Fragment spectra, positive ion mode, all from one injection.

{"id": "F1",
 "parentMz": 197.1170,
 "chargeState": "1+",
 "peakList": {"93.0695": [6, "C7H9+"], "95.0488": [1, "C6H7O+"], "105.0693": [2, "C8H9+ (C3H8O3 lost)"], "107.0852": [21, "C8H11+ (C3H6O3 lost)"], "109.0645": [1, "C7H9O+ (C4H8O2 lost)"], "109.1009": [2, "C8H13+ (C3H4O3 lost)"], "119.0848": [2, "C9H11+ (C2H6O3 lost)"], "121.0645": [3, "C8H9O+ (C3H8O2 lost)"], "123.1161": [1, "C9H15+ (C2H2O3 lost)"], "133.1009": [23, "C10H13+ (CH2O2 + H2O lost)"], "135.1165": [42, "C10H15+ (CH2O3 lost)"], "137.0595": [2, "C8H9O2+ (C3H8O lost)"], "137.0959": [3, "C9H13O+ (C2H4O2 lost)"], "151.1114": [4, "C10H15O+ (CH2O2 lost)"], "161.0958": [24, "C11H13O+ (2 H2O lost)"], "179.1063": [100, "C11H15O2+ (H2O lost)"], "197.1169": [70, "C11H17O3+ precursor"]}}
-> Neutral formula C11H16O3 ([M+H]+); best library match Loliolide, SMILES CC1(C)CC(O)CC2(C)OC(=O)C=C12. Observed at 370 s.

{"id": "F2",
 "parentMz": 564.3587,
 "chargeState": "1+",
 "peakList": {"87.0438": [12, "C4H7O2+"], "89.0594": [100, "C4H9O2+"], "107.0700": 7, "117.0906": [1, "C6H13O2+"], "131.0701": [2, "C6H11O3+"], "133.0858": [61, "C6H13O3+"], "177.1122": [6, "C8H17O4+"]}}
-> Tentative: dodecaethylene glycol (C24H50O13, [M+NH4]+), OCCOCCOCCOCCOCCOCCOCCOCCOCCOCCOCCOCCO, or a close isomer. Observed at 408 s.

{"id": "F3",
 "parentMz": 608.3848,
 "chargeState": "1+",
 "peakList": {"73.0647": [2, "C4H9O+"], "87.0439": [14, "C4H7O2+"], "89.0595": [100, "C4H9O2+"], "90.0628": 3, "107.0701": 8, "117.0906": [2, "C6H13O2+"], "130.0860": 1, "131.0702": 3, "133.0858": [57, "C6H13O3+"], "134.0892": 2, "177.1120": [6, "C8H17O4+"]}}
-> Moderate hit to HO-PEG13-OH, OCCOCCOCCOCCOCCOCCOCCOCCOCCOCCOCCOCCOCCO; C26H54O14 as [M+NH4]+. The formula is firmer than the structure. Observed at 427 s.

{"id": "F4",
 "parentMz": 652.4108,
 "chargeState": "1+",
 "peakList": {"73.0645": [2, "C4H9O+"], "87.0439": [14, "C4H7O2+"], "89.0595": [100, "C4H9O2+"], "90.0627": 3, "107.0700": 6, "117.0911": [2, "C6H13O2+"], "130.0864": 1, "131.0699": [3, "C6H11O3+"], "133.0858": [52, "C6H13O3+"], "134.0891": 2, "175.0967": [1, "C8H15O4+"], "177.1121": [5, "C8H17O4+"]}}
-> Tentative: HO-PEG14-OH (C28H58O15, [M+NH4]+), OCCOCCOCCOCCOCCOCCOCCOCCOCCOCCOCCOCCOCCOCCO, or a close isomer. Observed at 446 s.

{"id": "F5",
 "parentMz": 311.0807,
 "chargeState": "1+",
 "peakList": {"68.0492": 2, "92.0488": [2, "C6H6N+"], "93.0572": 1, "108.0442": [29, "C6H6NO+"], "110.0597": [2, "C6H8NO+"], "127.0501": [2, "C5H7N2O2+"], "154.0612": [3, "C6H8N3O2+"], "155.0689": 9, "156.0113": [95, "C6H6NO2S+"], "156.0767": [100, "C6H10N3O2+"], "173.0590": 1, "174.0219": 1, "218.0230": [17, "C6H8N3O4S+ (C6H7N lost)"], "230.0802": 4, "236.0334": 3, "245.1032": [33, "C12H13N4O2+ (H2O2S lost)"], "311.0808": [66, "C12H15N4O4S+ precursor"]}}
-> C12H14N4O4S, seen as [M+H]+. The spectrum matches Sulfadimethoxine, COc1cc(NS(=O)(=O)c2ccc(N)cc2)nc(OC)n1 (MSI level 2). Observed at 539 s.

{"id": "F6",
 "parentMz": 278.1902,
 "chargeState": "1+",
 "peakList": {"58.0650": [1, "C3H8N+ dimethyliminium"], "84.0806": [10, "C5H10N+"], "91.0541": [29, "C7H7+ benzyl/tropylium"], "92.0574": 1, "105.0698": [31, "C8H9+"], "106.0730": 2, "117.0698": [31, "C9H9+"], "118.0732": 2, "129.0699": [3, "C10H9+"], "141.0700": [2, "C11H9+"], "155.0857": [11, "C12H11+"], "156.0889": 1, "178.0778": 4, "179.0857": [5, "C14H11+ (C6H13N lost)"], "191.0857": [21, "C15H11+ (C5H13N lost)"], "192.0893": 3, "193.1014": [3, "C15H13+ (C5H11N lost)"], "204.0935": 2, "205.1014": [8, "C16H13+ (C4H11N lost)"], "206.1045": 1, "207.1171": [3, "C16H15+ (C4H9N lost)"], "218.1092": [8, "C17H14+•"], "219.1126": 1, "231.1168": 1, "233.1327": [82, "C18H17+ (C2H7N lost)"], "234.1361": 13, "278.1906": [100, "C20H24N+ precursor"]}}
-> Putatively Amitriptyline (C20H23N, [M+H]+): CN(C)CCC=C1c2ccccc2CCc2ccccc21 No standard was run, so an isomer is possible. Observed at 614 s.

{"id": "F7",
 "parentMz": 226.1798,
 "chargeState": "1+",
 "peakList": {"67.0540": 6, "69.0696": 7, "71.0853": 3, "79.0540": [4, "C6H7+"], "81.0696": [24, "C6H9+"], "83.0853": [27, "C6H11+"], "86.0598": 4, "93.0696": [10, "C7H9+"], "95.0853": [24, "C7H11+"], "97.0645": [8, "C6H9O+"], "97.1009": [21, "C7H13+"], "100.0754": [8, "C5H10NO+"], "107.0853": [21, "C8H11+"], "109.1009": [6, "C8H13+"], "110.0962": [6, "C7H12N+"], "111.0802": [11, "C7H11O+"], "114.0911": [10, "C6H12NO+"], "121.1010": [22, "C9H13+"], "123.1166": [4, "C9H15+"], "124.1119": [11, "C8H14N+"], "125.0960": [6, "C8H13O+"], "128.1069": [6, "C7H14NO+ (C6H10O lost)"], "131.0854": [5, "C10H11+ (C3H13NO2 lost)"], "135.1167": [6, "C10H15+ (C3H9NO2 lost)"], "138.1276": [8, "C9H16N+ (C4H8O2 lost)"], "149.1321": [3, "C11H17+ (C2H7NO2 lost)"], "163.1480": [59, "C12H19+ (CH5NO2 lost)"], "173.1324": [13, "C13H17+ (2 H2O + NH3 lost)"], "180.1746": [100, "C12H22N+ (CH2O2 lost)"], "181.1586": [22, "C12H21O+ (CH3NO lost)"], "190.1590": [5, "C13H20N+ (2 H2O lost)"], "191.1430": [3, "C13H19O+ (H2O + NH3 lost)"], "198.1851": 21, "208.1694": [10, "C13H22NO+ (H2O lost)"], "209.1535": [3, "C13H21O2+ (NH3 lost)"], "226.1800": [71, "C13H24NO2+ precursor"]}}
-> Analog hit: Brassylic acid | O=C(O)CCCCCCCCCCCC(=O)O | [M+H-H2O]+ | delta -0.9840 | +HN -O. (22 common, 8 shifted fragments) That gives C13H24NO2+. Treat the relationship as a lead only. Observed at 708 s.

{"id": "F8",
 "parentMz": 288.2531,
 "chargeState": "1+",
 "peakList": {"70.0650": [7, "C4H8N+"], "71.0853": [1, "C5H11+"], "85.1010": [2, "C6H13+"], "88.0755": [61, "C4H10NO+"], "89.0787": 1, "95.0854": [2, "C7H11+"], "106.0861": [100, "C4H12NO2+"], "107.0893": 2, "109.1010": [2, "C8H13+"], "227.2007": [48, "C14H27O2+ (C2H7NO lost)"], "228.2041": 4, "270.2429": [6, "C16H32NO2+ (H2O lost)"], "288.2526": [3, "C16H34NO3+ precursor"]}}
-> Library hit: Lauryl diethanolamide; C16H33NO3; [M+H]+; CCCCCCCCCCCC(=O)N(CCO)CCO. The spectrum does not place double bonds or branches. Observed at 986 s.

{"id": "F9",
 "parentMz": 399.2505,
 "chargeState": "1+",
 "peakList": {"55.0540": [23, "C4H7+"], "57.0697": [70, "C4H9+"], "59.0487": [8, "C3H7O+"], "73.9573": 3, "81.0692": 6, "83.0487": 5, "83.0853": [51, "C6H11+"], "85.1083": 3, "89.0596": [3, "C4H9O2+"], "95.0849": 8, "98.9840": [54, "H4O4P+"], "101.0959": [69, "C6H13O+"], "104.9113": 4, "107.0844": 6, "109.1002": 12, "121.1004": 4, "124.9997": [22, "C2H6O4P+"], "133.0997": 6, "135.1159": 4, "142.1215": 7, "143.0104": [64, "C2H8O5P+"], "145.1002": 6, "147.1162": 6, "149.0231": 14, "159.1156": 6, "161.1313": 8, "175.1110": 5, "178.0849": 6, "185.9785": 3, "197.1327": 3, "199.0730": [100, "C6H16O5P+"], "207.0640": 8, "225.1619": 3, "231.0842": 39, "323.1476": 6, "353.2871": 4}}
-> C18H39O7P, [M+H]+: Tri(butoxyethyl)phosphate or an isomer (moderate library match). CCCCOCCOP(=O)(OCCOCCCC)OCCOCCCC. Observed at 1139 s.

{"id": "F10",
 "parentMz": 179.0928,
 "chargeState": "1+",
 "peakList": {"68.0492": 1, "95.0602": [13, "C5H7N2+ (C3H4N2O lost)"], "105.0694": 1, "110.0707": 1, "119.0847": 2, "120.0551": 2, "133.0644": 2, "133.1007": 4, "137.0821": [100, "C6H9N4+ (C2H2O lost)"], "151.1110": 1, "161.0819": 2, "161.0959": 3, "179.0924": [9, "C8H11N4O+ precursor"]}}
-> Composition C8H11N4O+; not identified further. Observed at 1535 s.

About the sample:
Source given for the study: environmental samples
Instrument: Q Exactive
Study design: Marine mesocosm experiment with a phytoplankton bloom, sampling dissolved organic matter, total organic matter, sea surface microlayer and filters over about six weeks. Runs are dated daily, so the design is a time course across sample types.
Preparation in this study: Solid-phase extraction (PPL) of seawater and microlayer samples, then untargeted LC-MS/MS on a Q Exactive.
Setting: seaspray mesocosm
Extract: solid-phase extraction (PPL)
Material: filter
Project: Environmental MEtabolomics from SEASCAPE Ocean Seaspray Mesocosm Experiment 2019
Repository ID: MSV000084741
